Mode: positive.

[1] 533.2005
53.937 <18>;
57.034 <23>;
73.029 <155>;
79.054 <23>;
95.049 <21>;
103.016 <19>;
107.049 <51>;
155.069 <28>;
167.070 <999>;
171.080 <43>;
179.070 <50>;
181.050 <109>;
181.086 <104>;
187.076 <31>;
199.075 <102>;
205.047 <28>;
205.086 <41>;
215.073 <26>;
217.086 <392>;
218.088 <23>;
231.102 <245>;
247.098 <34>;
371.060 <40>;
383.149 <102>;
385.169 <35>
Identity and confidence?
Composition C27H33O11+; not identified further. Confidence 0.99. RT = 2.5 min.
Annotated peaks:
  m/z 383.149 C22H23O6+
  m/z 231.102 C14H15O3+
  m/z 217.086 C13H13O3+
  m/z 205.086 C12H13O3+
  m/z 199.075 C13H11O2+
  m/z 181.086 C10H13O3+
  m/z 181.050 C9H9O4+
  m/z 179.070 C10H11O3+
  m/z 171.080 C12H11O+
  m/z 167.070 C9H11O3+
  m/z 107.049 C7H7O+
  m/z 73.029 C3H5O2+

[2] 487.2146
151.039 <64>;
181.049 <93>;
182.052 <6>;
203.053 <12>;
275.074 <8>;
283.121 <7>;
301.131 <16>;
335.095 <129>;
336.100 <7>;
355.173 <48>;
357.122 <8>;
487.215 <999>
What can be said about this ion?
Ion C21H36NaO11+, likely [M+Na]+ of C21H36O11; structure open. Confidence 0.97. RT = 3.0 min.
Annotated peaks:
  m/z 487.215 precursor
  m/z 355.173 C16H28NaO7+
  m/z 335.095 C11H20NaO10+
  m/z 275.074 C9H16NaO8+
  m/z 203.053 C6H12NaO6+
  m/z 181.049 C9H9O4+
  m/z 151.039 C8H7O3+

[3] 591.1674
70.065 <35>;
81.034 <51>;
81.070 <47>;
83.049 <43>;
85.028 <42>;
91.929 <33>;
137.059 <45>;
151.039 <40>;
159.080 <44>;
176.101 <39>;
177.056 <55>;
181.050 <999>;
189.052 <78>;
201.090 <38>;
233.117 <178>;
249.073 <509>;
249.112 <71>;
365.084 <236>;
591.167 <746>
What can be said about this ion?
Ion C26H32NaO14+, likely [M+Na]+ of C26H32O14; structure open. Class: Tannins. Confidence 0.98. RT = 2.8 min.
Annotated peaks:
  m/z 591.167 precursor
  m/z 365.084 C15H18NaO9+
  m/z 249.112 C14H17O4+
  m/z 249.073 C11H14NaO5+
  m/z 233.117 C14H17O3+
  m/z 189.052 C9H10NaO3+
  m/z 181.050 C9H9O4+
  m/z 177.056 C10H9O3+
  m/z 159.080 C11H11O+
  m/z 151.039 C8H7O3+
  m/z 137.059 C8H9O2+
  m/z 85.028 C4H5O2+
  m/z 83.049 C5H7O+
  m/z 81.070 C6H9+
  m/z 81.034 C5H5O+

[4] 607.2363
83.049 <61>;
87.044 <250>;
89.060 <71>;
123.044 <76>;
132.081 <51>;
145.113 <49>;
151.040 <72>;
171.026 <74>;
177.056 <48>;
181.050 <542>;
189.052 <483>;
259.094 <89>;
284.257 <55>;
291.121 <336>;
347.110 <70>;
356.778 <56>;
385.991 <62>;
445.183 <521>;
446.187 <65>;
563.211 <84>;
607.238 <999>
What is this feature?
Ion C28H40NaO13+, likely [M+Na]+ of C28H40O13; structure open. Confidence 0.97. RT = 2.8 min.
Candidates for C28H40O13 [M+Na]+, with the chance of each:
  9% COc1cc(CC(CO)C(CO)Cc2cc(OC)c(OC3OC(CO)C(O)C(O)C3O)c(OC)c2)cc(OC)c1O
  7% COCC(Cc1cc(OC)c(O)c(OC)c1)C(COC1OC(CO)C(O)C(O)C1O)Cc1cc(O)c(O)c(OC)c1
  84% none of these
Annotated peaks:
  m/z 607.238 precursor
  m/z 445.183 C22H30NaO8+
  m/z 347.110 C16H20NaO7+
  m/z 291.121 C14H20NaO5+
  m/z 259.094 C13H16NaO4+
  m/z 189.052 C9H10NaO3+
  m/z 181.050 C9H9O4+
  m/z 171.026 C5H8NaO5+
  m/z 151.040 C8H7O3+
  m/z 123.044 C7H7O2+
  m/z 89.060 C4H9O2+
  m/z 87.044 C4H7O2+
  m/z 83.049 C5H7O+

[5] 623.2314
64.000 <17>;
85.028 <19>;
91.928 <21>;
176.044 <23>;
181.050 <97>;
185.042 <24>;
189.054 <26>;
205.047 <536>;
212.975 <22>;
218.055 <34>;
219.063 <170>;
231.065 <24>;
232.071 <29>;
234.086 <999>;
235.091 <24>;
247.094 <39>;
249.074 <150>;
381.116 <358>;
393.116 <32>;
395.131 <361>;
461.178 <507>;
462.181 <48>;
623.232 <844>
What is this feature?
Ion C28H40NaO14+, likely [M+Na]+ of C28H40O14; structure open. Class: Lignan glycosides. Confidence 0.96. RT = 2.8 min.
Candidates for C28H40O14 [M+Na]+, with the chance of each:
  16% COc1cc(CCCO)cc(OC)c1OC(CO)C(O)c1cc(OC)c(OC2OC(CO)C(O)C(O)C2O)c(OC)c1 (in silico)
  84% none of these
Annotated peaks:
  m/z 623.232 precursor
  m/z 461.178 C22H30NaO9+
  m/z 395.131 C17H24NaO9+
  m/z 381.116 C16H22NaO9+
  m/z 249.074 C11H14NaO5+
  m/z 234.086 C11H15NaO4+•
  m/z 219.063 C10H12NaO4+
  m/z 205.047 C9H10NaO4+
  m/z 181.050 C9H9O4+

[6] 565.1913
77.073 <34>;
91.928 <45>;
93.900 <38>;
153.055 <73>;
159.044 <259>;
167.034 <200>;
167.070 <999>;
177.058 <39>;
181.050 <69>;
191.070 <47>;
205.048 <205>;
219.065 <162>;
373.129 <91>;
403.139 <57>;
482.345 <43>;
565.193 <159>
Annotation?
Composition C27H33O13+; not identified further. Confidence 0.94. RT = 2.5 min.
Annotated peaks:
  m/z 565.193 precursor
  m/z 403.139 C21H23O8+
  m/z 373.129 C20H21O7+
  m/z 219.065 C12H11O4+
  m/z 191.070 C11H11O3+
  m/z 181.050 C9H9O4+
  m/z 167.070 C9H11O3+
  m/z 167.034 C8H7O4+
  m/z 159.044 C10H7O2+
  m/z 153.055 C8H9O3+

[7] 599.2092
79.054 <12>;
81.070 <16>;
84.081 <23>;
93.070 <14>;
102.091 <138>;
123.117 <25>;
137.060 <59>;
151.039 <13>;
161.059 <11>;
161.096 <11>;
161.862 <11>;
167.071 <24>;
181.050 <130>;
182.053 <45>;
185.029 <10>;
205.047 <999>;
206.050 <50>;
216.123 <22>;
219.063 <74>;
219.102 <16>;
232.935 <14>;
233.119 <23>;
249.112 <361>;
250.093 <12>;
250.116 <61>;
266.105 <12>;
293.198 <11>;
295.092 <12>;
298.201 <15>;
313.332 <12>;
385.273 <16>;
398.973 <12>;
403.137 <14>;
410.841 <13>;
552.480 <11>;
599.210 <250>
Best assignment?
Ion C29H36NaO12+, likely [M+Na]+ of C29H36O12; structure open. Confidence 0.95. RT = 2.9 min.
Annotated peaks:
  m/z 599.210 precursor
  m/z 249.112 C14H17O4+
  m/z 219.063 C10H12NaO4+
  m/z 205.047 C9H10NaO4+
  m/z 181.050 C9H9O4+
  m/z 137.060 C8H9O2+

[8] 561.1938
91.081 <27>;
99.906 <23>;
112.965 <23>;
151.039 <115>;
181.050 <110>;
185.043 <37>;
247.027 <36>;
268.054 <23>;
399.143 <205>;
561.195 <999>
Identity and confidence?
Composition C26H34NaO12+; not identified further. Confidence 0.92. RT = 2.5 min.
Candidates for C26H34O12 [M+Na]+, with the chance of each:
  20% Diosbulbinoside F, COC(=O)C1CC(O)CC2C1=C(OC1OC(CO)C(O)C(O)C1O)CC1C(=O)OC(c3ccoc3)CC12C
  80% none of these
Annotated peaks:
  m/z 561.195 precursor
  m/z 185.043 C6H10NaO5+
  m/z 181.050 C9H9O4+
  m/z 151.039 C8H7O3+

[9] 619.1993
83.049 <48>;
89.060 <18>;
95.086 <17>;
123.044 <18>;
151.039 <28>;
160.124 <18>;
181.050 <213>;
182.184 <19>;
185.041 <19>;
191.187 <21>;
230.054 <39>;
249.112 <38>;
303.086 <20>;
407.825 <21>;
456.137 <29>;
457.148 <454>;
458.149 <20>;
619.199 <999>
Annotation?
Ion C28H36NaO14+, likely [M+Na]+ of C28H36O14; structure open. Confidence 0.94. RT = 3.0 min.
Candidates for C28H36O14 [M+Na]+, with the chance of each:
  16% COc1cc(C(=O)C2COC(c3cc(OC)c(OC4OC(CO)C(O)C(O)C4O)c(OC)c3)C2CO)cc(OC)c1O
  6% COc1cc(C=CCO)cc(OC)c1OC(CO)C(=O)c1cc(OC)c(OC2OC(CO)C(O)C(O)C2O)c(OC)c1 (in silico)
  78% none of these
Annotated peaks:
  m/z 619.199 precursor
  m/z 457.148 C22H26NaO9+
  m/z 303.086 C16H15O6+
  m/z 249.112 C14H17O4+
  m/z 185.041 C6H10NaO5+
  m/z 181.050 C9H9O4+
  m/z 151.039 C8H7O3+
  m/z 89.060 C4H9O2+
  m/z 83.049 C5H7O+

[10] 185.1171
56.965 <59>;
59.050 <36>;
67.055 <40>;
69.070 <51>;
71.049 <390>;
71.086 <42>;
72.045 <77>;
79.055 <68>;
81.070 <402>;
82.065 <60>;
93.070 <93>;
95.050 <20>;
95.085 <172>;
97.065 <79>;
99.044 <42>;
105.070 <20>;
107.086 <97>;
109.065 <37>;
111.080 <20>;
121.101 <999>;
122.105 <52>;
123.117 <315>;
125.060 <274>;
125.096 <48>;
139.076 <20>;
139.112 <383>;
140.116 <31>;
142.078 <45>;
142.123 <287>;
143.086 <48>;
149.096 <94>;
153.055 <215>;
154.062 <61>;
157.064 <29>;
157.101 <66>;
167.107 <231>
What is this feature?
Composition C10H17O3+; not identified further. Confidence 1.00. RT = 2.6 min.
Annotated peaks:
  m/z 167.107 C10H15O2+ loss of H2O
  m/z 149.096 C10H13O+ loss of 2 H2O
  m/z 139.112 C9H15O+ loss of CH2O2
  m/z 125.060 C7H9O2+ loss of C3H8O
  m/z 123.117 C9H15+ loss of CH2O3
  m/z 107.086 C8H11+ loss of C2H6O3
  m/z 99.044 C5H7O2+ loss of C5H10O
  m/z 97.065 C6H9O+ loss of C4H8O2
  m/z 95.085 C7H11+ loss of C3H6O3
  m/z 93.070 C7H9+ loss of C3H8O3
  m/z 81.070 C6H9+
  m/z 79.055 C6H7+
  m/z 71.086 C5H11+
  m/z 71.049 C4H7O+
  m/z 69.070 C5H9+

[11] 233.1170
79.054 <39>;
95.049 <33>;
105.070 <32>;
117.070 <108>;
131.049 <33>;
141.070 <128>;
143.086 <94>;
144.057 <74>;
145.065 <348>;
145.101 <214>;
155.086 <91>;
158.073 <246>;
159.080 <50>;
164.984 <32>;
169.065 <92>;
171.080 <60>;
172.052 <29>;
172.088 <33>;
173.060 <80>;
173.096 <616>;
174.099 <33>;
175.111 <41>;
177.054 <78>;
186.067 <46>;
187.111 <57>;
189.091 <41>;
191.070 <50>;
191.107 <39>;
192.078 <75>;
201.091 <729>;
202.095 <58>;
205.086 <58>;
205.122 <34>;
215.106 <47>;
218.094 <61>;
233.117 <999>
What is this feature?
Composition C14H17O3+; not identified further. Confidence 1.00. RT = 2.5 min.
Annotated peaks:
  m/z 233.117 precursor
  m/z 215.106 C14H15O2+ loss of H2O
  m/z 205.122 C13H17O2+ loss of CO
  m/z 205.086 C12H13O3+ loss of C2H4
  m/z 201.091 C13H13O2+ loss of CH4O
  m/z 192.078 C11H12O3+•
  m/z 191.107 C12H15O2+ loss of C2H2O
  m/z 191.070 C11H11O3+ loss of C3H6
  m/z 189.091 C12H13O2+ loss of C2H4O
  m/z 187.111 C13H15O+ loss of CH2O2
  m/z 177.054 C10H9O3+ loss of C4H8
  m/z 175.111 C12H15O+ loss of C2H2O2
  m/z 173.096 C12H13O+ loss of C2H4O2
  m/z 173.060 C11H9O2+ loss of C3H8O
  m/z 171.080 C12H11O+ loss of C2H6O2
  m/z 169.065 C12H9O+ loss of C2H8O2
  m/z 159.080 C11H11O+ loss of C3H6O2
  m/z 158.073 C11H10O+•
  m/z 155.086 C12H11+ loss of C2H6O3
  m/z 145.101 C11H13+ loss of C3H4O3
  m/z 145.065 C10H9O+ loss of C4H8O2
  m/z 144.057 C10H8O+•
  m/z 143.086 C11H11+ loss of C3H6O3
  m/z 141.070 C11H9+ loss of C3H8O3
  m/z 131.049 C9H7O+
  m/z 117.070 C9H9+
  m/z 105.070 C8H9+
  m/z 95.049 C6H7O+
  m/z 79.054 C6H7+

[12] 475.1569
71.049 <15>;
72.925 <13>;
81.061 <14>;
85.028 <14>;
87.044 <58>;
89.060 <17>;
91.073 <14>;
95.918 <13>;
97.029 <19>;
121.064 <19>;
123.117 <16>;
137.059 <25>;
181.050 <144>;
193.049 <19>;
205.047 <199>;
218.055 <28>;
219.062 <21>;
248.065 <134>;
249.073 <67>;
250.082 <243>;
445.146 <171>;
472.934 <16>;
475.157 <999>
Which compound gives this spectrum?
Ion C22H28NaO10+, likely [M+Na]+ of C22H28O10; structure open. Confidence 0.94. RT = 2.9 min.
Candidates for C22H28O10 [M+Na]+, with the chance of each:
  11% COc1cc(C(O)C(CO)Oc2c(OC)cc(C(=O)CCO)cc2OC)cc(OC)c1O (in silico)
  3% COc1cc(C(O)C(CO)Oc2c(OC)cc(C3OC3CO)cc2OC)cc(OC)c1O (in silico)
  86% none of these
Annotated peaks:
  m/z 475.157 precursor
  m/z 445.146 C21H26NaO9+ loss of CH2O
  m/z 250.082 C11H15NaO5+•
  m/z 249.073 C11H14NaO5+
  m/z 248.065 C11H13NaO5+•
  m/z 219.062 C10H12NaO4+
  m/z 218.055 C10H11NaO4+•
  m/z 205.047 C9H10NaO4+
  m/z 193.049 C10H9O4+
  m/z 181.050 C9H9O4+
  m/z 137.059 C8H9O2+
  m/z 123.117 C9H15+
  m/z 121.064 C8H9O+
  m/z 97.029 C5H5O2+
  m/z 89.060 C4H9O2+
  m/z 87.044 C4H7O2+
  m/z 85.028 C4H5O2+
  m/z 71.049 C4H7O+

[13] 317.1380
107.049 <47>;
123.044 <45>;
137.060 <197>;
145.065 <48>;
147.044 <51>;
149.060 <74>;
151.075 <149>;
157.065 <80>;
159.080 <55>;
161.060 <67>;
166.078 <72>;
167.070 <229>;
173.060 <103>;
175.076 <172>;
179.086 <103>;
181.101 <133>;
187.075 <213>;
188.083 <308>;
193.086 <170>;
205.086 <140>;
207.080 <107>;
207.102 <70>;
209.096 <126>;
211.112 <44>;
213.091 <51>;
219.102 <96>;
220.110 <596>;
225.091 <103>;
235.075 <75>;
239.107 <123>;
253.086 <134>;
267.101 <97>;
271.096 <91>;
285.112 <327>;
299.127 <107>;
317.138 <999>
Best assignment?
Composition C18H21O5+; not identified further. Confidence 1.00. RT = 2.8 min.
Annotated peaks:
  m/z 317.138 precursor
  m/z 299.127 C18H19O4+ loss of H2O
  m/z 285.112 C17H17O4+ loss of CH4O
  m/z 271.096 C16H15O4+ loss of C2H6O
  m/z 267.101 C17H15O3+ loss of CH6O2
  m/z 253.086 C16H13O3+ loss of C2H8O2
  m/z 239.107 C16H15O2+ loss of C2H6O3
  m/z 235.075 C16H11O2+ loss of C2H10O3
  m/z 225.091 C15H13O2+ loss of C3H8O3
  m/z 220.110 C13H16O3+•
  m/z 219.102 C13H15O3+ loss of C5H6O2
  m/z 213.091 C14H13O2+
  m/z 211.112 C15H15O+
  m/z 209.096 C15H13O+
  m/z 207.102 C12H15O3+
  m/z 207.080 C15H11O+
  m/z 205.086 C12H13O3+
  m/z 193.086 C11H13O3+
  m/z 188.083 C12H12O2+•
  m/z 187.075 C12H11O2+
  m/z 181.101 C14H13+
  m/z 179.086 C14H11+
  m/z 175.076 C11H11O2+
  m/z 173.060 C11H9O2+
  m/z 167.070 C9H11O3+
  m/z 166.078 C13H10+•
  m/z 161.060 C10H9O2+
  m/z 159.080 C11H11O+
  m/z 157.065 C11H9O+
  m/z 151.075 C9H11O2+
  m/z 149.060 C9H9O2+
  m/z 147.044 C9H7O2+
  m/z 145.065 C10H9O+
  m/z 137.060 C8H9O2+
  m/z 123.044 C7H7O2+
  m/z 107.049 C7H7O+

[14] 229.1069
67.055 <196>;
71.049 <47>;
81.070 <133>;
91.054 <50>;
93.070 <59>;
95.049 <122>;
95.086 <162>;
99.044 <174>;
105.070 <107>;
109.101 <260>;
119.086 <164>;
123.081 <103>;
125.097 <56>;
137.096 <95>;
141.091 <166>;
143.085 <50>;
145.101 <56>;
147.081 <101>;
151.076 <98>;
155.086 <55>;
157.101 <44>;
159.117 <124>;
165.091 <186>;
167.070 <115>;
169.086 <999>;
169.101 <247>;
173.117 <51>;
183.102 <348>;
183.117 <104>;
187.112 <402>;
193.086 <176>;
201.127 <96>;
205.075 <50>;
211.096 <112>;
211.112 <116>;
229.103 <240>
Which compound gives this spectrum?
Ion C11H17O5+, likely [M+H]+ of C11H16O5; structure open. Confidence 0.91. RT = 2.6 min.
Annotated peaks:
  m/z 211.096 C11H15O4+ loss of H2O
  m/z 193.086 C11H13O3+ loss of 2 H2O
  m/z 183.102 C10H15O3+ loss of CH2O2
  m/z 173.117 C9H17O3+ loss of C2O2
  m/z 169.086 C9H13O3+ loss of C2H4O2
  m/z 167.070 C9H11O3+ loss of C2H6O2
  m/z 165.091 C10H13O2+ loss of CH2O2 + H2O
  m/z 151.076 C9H11O2+ loss of C2H6O3
  m/z 147.081 C10H11O+ loss of CH6O4
  m/z 141.091 C8H13O2+ loss of C3H4O3
  m/z 137.096 C9H13O+ loss of C2H4O4
  m/z 119.086 C9H11+
  m/z 109.101 C8H13+
  m/z 105.070 C8H9+
  m/z 99.044 C5H7O2+
  m/z 95.086 C7H11+
  m/z 95.049 C6H7O+
  m/z 93.070 C7H9+
  m/z 91.054 C7H7+
  m/z 81.070 C6H9+
  m/z 71.049 C4H7O+
  m/z 67.055 C5H7+

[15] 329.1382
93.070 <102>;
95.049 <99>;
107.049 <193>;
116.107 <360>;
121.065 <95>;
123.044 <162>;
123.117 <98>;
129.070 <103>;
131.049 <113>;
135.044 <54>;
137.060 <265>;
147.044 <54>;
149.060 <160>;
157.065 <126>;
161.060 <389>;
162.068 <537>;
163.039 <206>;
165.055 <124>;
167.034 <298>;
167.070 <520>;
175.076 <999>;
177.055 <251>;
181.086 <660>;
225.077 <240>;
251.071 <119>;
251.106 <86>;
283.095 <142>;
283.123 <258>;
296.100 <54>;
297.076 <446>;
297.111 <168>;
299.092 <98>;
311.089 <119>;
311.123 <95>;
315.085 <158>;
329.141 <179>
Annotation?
Composition C19H21O5+; not identified further. Confidence 0.99. RT = 2.5 min.
Annotated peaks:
  m/z 329.141 precursor
  m/z 299.092 C17H15O5+ loss of C2H6
  m/z 297.111 C18H17O4+ loss of CH4O
  m/z 251.106 C17H15O2+ loss of C2H6O3
  m/z 251.071 C16H11O3+ loss of C3H10O2
  m/z 181.086 C10H13O3+
  m/z 177.055 C10H9O3+
  m/z 175.076 C11H11O2+
  m/z 167.070 C9H11O3+
  m/z 167.034 C8H7O4+
  m/z 165.055 C9H9O3+
  m/z 163.039 C9H7O3+
  m/z 162.068 C10H10O2+•
  m/z 161.060 C10H9O2+
  m/z 157.065 C11H9O+
  m/z 149.060 C9H9O2+
  m/z 147.044 C9H7O2+
  m/z 137.060 C8H9O2+
  m/z 135.044 C8H7O2+
  m/z 131.049 C9H7O+
  m/z 129.070 C10H9+
  m/z 123.117 C9H15+
  m/z 123.044 C7H7O2+
  m/z 121.065 C8H9O+
  m/z 107.049 C7H7O+
  m/z 95.049 C6H7O+
  m/z 93.070 C7H9+

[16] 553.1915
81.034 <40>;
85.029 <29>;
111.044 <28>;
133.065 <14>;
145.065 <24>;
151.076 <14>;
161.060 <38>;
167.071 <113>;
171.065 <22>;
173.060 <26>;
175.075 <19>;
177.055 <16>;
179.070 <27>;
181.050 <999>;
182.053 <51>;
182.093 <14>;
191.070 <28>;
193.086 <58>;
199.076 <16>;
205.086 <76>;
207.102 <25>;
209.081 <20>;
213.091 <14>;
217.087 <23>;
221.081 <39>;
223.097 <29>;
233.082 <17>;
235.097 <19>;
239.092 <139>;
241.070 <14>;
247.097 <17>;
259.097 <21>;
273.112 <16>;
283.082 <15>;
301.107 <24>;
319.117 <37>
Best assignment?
Composition C26H33O13+; not identified further. Confidence 0.99. RT = 2.7 min.
Annotated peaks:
  m/z 239.092 C12H15O5+
  m/z 205.086 C12H13O3+
  m/z 193.086 C11H13O3+
  m/z 181.050 C9H9O4+
  m/z 167.071 C9H11O3+

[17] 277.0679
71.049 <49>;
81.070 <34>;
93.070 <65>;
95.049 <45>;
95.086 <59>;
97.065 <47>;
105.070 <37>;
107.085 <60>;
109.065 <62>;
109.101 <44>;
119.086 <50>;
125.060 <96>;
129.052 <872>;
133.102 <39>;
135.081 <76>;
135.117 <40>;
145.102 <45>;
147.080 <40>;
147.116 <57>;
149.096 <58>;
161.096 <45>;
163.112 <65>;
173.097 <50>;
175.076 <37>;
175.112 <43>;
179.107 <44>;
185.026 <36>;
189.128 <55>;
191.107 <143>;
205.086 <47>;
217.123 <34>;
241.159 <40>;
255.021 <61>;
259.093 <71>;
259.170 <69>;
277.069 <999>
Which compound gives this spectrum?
Ion C12H14NaO6+, likely [M+Na]+ of C12H14O6; structure open. Class: Benzene and substituted derivatives. Confidence 0.96. RT = 2.7 min.
Annotated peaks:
  m/z 277.069 precursor
  m/z 175.076 C11H11O2+
  m/z 149.096 C10H13O+
  m/z 147.080 C10H11O+
  m/z 135.081 C9H11O+
  m/z 129.052 C4H10NaO3+
  m/z 125.060 C7H9O2+
  m/z 119.086 C9H11+
  m/z 109.101 C8H13+
  m/z 109.065 C7H9O+
  m/z 107.085 C8H11+
  m/z 105.070 C8H9+
  m/z 97.065 C6H9O+
  m/z 95.086 C7H11+
  m/z 95.049 C6H7O+
  m/z 93.070 C7H9+
  m/z 71.049 C4H7O+

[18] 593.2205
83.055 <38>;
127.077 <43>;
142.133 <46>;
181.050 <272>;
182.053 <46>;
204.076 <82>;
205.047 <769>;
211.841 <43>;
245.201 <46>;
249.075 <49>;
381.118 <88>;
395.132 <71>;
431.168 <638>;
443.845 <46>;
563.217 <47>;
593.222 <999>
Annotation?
Ion C27H38NaO13+, likely [M+Na]+ of C27H38O13; structure open. Confidence 0.96. RT = 2.6 min.
Candidates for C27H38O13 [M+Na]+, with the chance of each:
  14% COc1cc(CCCO)ccc1OC(CO)C(O)c1cc(OC)c(OC2OC(CO)C(O)C(O)C2O)c(OC)c1 (in silico)
  86% none of these
Annotated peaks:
  m/z 593.222 precursor
  m/z 431.168 C21H28NaO8+
  m/z 395.132 C17H24NaO9+
  m/z 381.118 C18H21O9+
  m/z 249.075 C11H14NaO5+
  m/z 205.047 C9H10NaO4+
  m/z 204.076 C10H13NaO3+•
  m/z 181.050 C9H9O4+

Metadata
MS platform: Q Exactive
Sample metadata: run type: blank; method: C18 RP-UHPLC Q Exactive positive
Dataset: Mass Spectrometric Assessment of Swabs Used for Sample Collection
